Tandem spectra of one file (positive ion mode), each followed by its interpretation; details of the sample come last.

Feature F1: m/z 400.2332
81.0700 37 C6H9+
95.0492 48 C6H7O+
107.0855 40 C8H11+
109.0649 56 C7H9O+
125.0961 37 C8H13O+
137.0961 40 C9H13O+
165.0912 75 C10H13O2+
183.1017 100 C10H15O3+
200.1282 31 C10H18NO3+
289.1794 32 C18H25O3+ (C2H9NO4 lost)
347.1858 31 C20H27O5+ (2 H2O + NH3 lost)
364.2484 36
365.1559 33
365.2009 31
Ion formula C20H34NO7+; adduct and structure open. Estimated probability 0.97. tR 378 s.

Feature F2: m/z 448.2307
93.0699 5 C7H9+
105.0696 5 C8H9+
107.0857 6 C8H11+
109.0649 5 C7H9O+
109.1012 6 C8H13+
112.1122 19 C7H14N+
119.0859 6 C9H11+
133.1011 6
350.3036 5
395.1882 6
413.1984 7
430.2269 7
431.1704 17
448.2327 100 C22H35NNaO7+ (precursor)
Ion formula C22H35NNaO7+; adduct and structure open. Another ion of the same compound would help confirm this. Estimated probability 0.91. tR 381 s.

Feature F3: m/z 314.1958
107.0855 9 C8H11+
111.0441 8 C6H7O2+
111.1168 9 C8H15+
121.1010 10
123.1168 11 C9H15+ (C7H13NO5 lost)
133.1012 9
151.1115 9 C10H15O+ (C6H13NO4 lost)
215.1671 30 C15H21N+•
233.1537 19 C15H21O2+ (CH7NO3 lost)
237.1485 100 C14H21O3+ (C2H7NO2 lost)
251.1640 9 C15H23O3+ (CH5NO2 lost)
261.1482 28 C16H21O3+ (2 H2O + NH3 lost)
279.1587 43 C16H23O4+ (H2O + NH3 lost)
297.1692 30 C16H25O5+ (NH3 lost)
Ion formula C16H28NO5+; adduct and structure open. Estimated probability 1.00. tR 389 s.

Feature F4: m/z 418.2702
81.0700 3 C6H9+
98.0964 11 C6H12N+
140.1180 3 C7H14N3+
154.0973 2 C7H12N3O+
182.1288 6 C9H16N3O+
356.2704 2 C22H34N3O+ (CH2O3 lost)
400.2592 51 C23H34N3O3+ (H2O lost)
418.2697 100 C23H36N3O4+ (precursor)
Ion C23H36N3O4+, likely [M+H]+ of C23H35N3O4; structure open. Estimated probability 0.91. tR 393 s.

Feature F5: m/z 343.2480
81.0702 6 C6H9+
85.0649 10 C5H9O+
93.0699 6 C7H9+
95.0855 14 C7H11+
113.0961 100 C7H13O+
119.0857 7 C9H11+
133.1010 9
135.0805 6 C9H11O+
135.1167 6 C10H15+
179.1066 15 C11H15O2+ (C8H20O3 lost)
197.1172 62 C11H17O3+ (C8H18O2 lost)
289.2149 6
307.2260 8 C19H31O3+ (2 H2O lost)
325.2398 10
Ion C19H35O5+, likely [M+H]+ of C19H34O5; structure open. Estimated probability 0.84. tR 422 s.

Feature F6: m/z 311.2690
83.0856 8 C6H11+
93.0698 9 C7H9+
95.0857 11 C7H11+
100.1120 54 C6H14N+
107.0857 13 C8H11+
109.1011 8 C8H13+
119.0854 9 C9H11+ (C9H24N2O2 lost)
121.1010 9
133.1006 9
203.1548 19
275.1638 8
293.1738 12
293.2582 43 C18H33N2O+ (H2O lost)
311.2688 100 C18H35N2O2+ (precursor)
Ion formula C18H35N2O2+; adduct and structure open. Estimated probability 0.99. tR 428 s.

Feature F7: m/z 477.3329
81.0700 3 C6H9+
93.0700 4 C7H9+
95.0857 4 C7H11+
107.0857 4 C8H11+
109.0651 3 C7H9O+
145.1010 3
248.2017 4 C16H26NO+
411.3008 6 C26H39N2O2+ (CH6O3 lost)
423.3006 16 C27H39N2O2+ (3 H2O lost)
429.3095 9 C26H41N2O3+ (CH4O2 lost)
441.3116 22 C27H41N2O3+ (2 H2O lost)
459.2558 3
459.3220 76 C27H43N2O4+ (H2O lost)
477.3336 100 C27H45N2O5+ (precursor)
Ion formula C27H45N2O5+; adduct and structure open. Estimated probability 0.99. tR 433 s.

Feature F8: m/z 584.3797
88.0393 15 C3H6NO2+
107.0855 6 C8H11+
109.0648 5 C7H9O+
123.0805 5 C8H11O+
135.1167 5 C10H15+
161.0961 6 C11H13O+
187.1117 6 C13H15O+
201.1273 11 C14H17O+
466.3159 8 C26H44NO6+ (C5H10O3 lost)
512.3371 12 C31H46NO5+ (H8O4 lost)
530.3477 26 C31H48NO6+ (3 H2O lost)
548.3583 36 C31H50NO7+ (2 H2O lost)
566.3687 100 C31H52NO8+ (H2O lost)
584.3800 33 C31H54NO9+ (precursor)
Ion C31H54NO9+, likely [M+H]+ of C31H53NO9; structure open. Estimated probability 0.71. tR 438 s.

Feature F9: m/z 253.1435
107.0855 6 C8H11+ (C6H10O4 lost)
119.0856 5 C9H11+ (C5H10O4 lost)
121.1011 13
135.0801 5 C9H11O+ (C5H10O3 lost)
137.0596 8
139.0753 8
149.0960 6 C10H13O+ (C4H8O3 lost)
161.1325 15 C12H17+ (C2H4O4 lost)
171.1171 5 C13H15+ (CH6O4 lost)
189.1274 24 C13H17O+ (CH2O2 + H2O lost)
207.1380 100 C13H19O2+ (CH2O2 lost)
217.1226 13 C14H17O2+ (2 H2O lost)
235.1328 85 C14H19O3+ (H2O lost)
253.1425 25 C14H21O4+ (precursor)
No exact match. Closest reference: a known compound, CC(C(=O)O)=C1CCC2(C)CCC(O)C(C)C2C1=O ([M+H]+ 267.1591), shifted by -14.0157 (-CH2). That gives C14H20O4 ([M+H]+). Suggests one CH2 fewer (demethylated form or lower homolog). The formula is firmer than the structure. tR 451 s.

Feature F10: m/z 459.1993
81.0702 100 C6H9+
93.0699 59 C7H9+
95.0491 51 C6H7O+
95.0854 100 C7H11+
107.0855 94 C8H11+
109.0649 59 C7H9O+
109.1008 55 C8H13+
119.0857 86 C9H11+
121.1008 98
123.0803 54 C8H11O+
131.0854 53 C10H11+
133.1013 73
145.1014 61
157.1016 57 C12H13+
Level 4: C25H30O8 | [M+H]+. tR 453 s.

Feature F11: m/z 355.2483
81.0700 13 C6H9+
93.0699 14 C7H9+
95.0855 26 C7H11+
107.0854 16 C8H11+
109.1010 24 C8H13+
113.0961 26 C7H13O+
119.0855 15 C9H11+
121.1012 21
135.1167 14 C10H15+
145.1010 13
175.1478 21 C13H19+ (C7H16O5 lost)
183.1017 14 C10H15O3+ (C10H20O2 lost)
319.2263 21 C20H31O3+ (2 H2O lost)
337.2377 100 C20H33O4+ (H2O lost)
Ion C20H35O5+, likely [M+H]+ of C20H34O5; structure open. Estimated probability 0.80. tR 457 s.

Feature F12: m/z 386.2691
105.0699 8 C8H9+
112.1120 14 C7H14N+
119.0857 8 C9H11+
126.1275 8 C8H16N+
133.1015 8
138.1278 68 C9H16N+
145.1012 11
161.0964 13 C11H13O+
180.1378 8 C11H18NO+
196.1696 23 C12H22NO+ (C12H14O2 lost)
208.1697 46 C13H22NO+ (C11H14O2 lost)
350.2480 17 C24H32NO+ (2 H2O lost)
368.2590 100 C24H34NO2+ (H2O lost)
386.2690 25 C24H36NO3+ (precursor)
Ion formula C24H36NO3+; adduct and structure open. Estimated probability 1.00. tR 468 s.

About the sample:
Source given for the study: environmental samples
Mass spectrometer: Q Exactive
Study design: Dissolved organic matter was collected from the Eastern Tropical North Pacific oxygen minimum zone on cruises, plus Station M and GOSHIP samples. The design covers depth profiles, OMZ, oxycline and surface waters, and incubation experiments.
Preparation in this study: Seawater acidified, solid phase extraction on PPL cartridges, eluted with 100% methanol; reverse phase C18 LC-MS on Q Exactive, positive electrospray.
Extract: solid phase extraction (PPL), methanol
Material: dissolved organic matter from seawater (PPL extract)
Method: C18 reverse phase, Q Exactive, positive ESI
Dataset: Lab ETNP 2017 and 2018
Tags: DOM, marine metabolomes
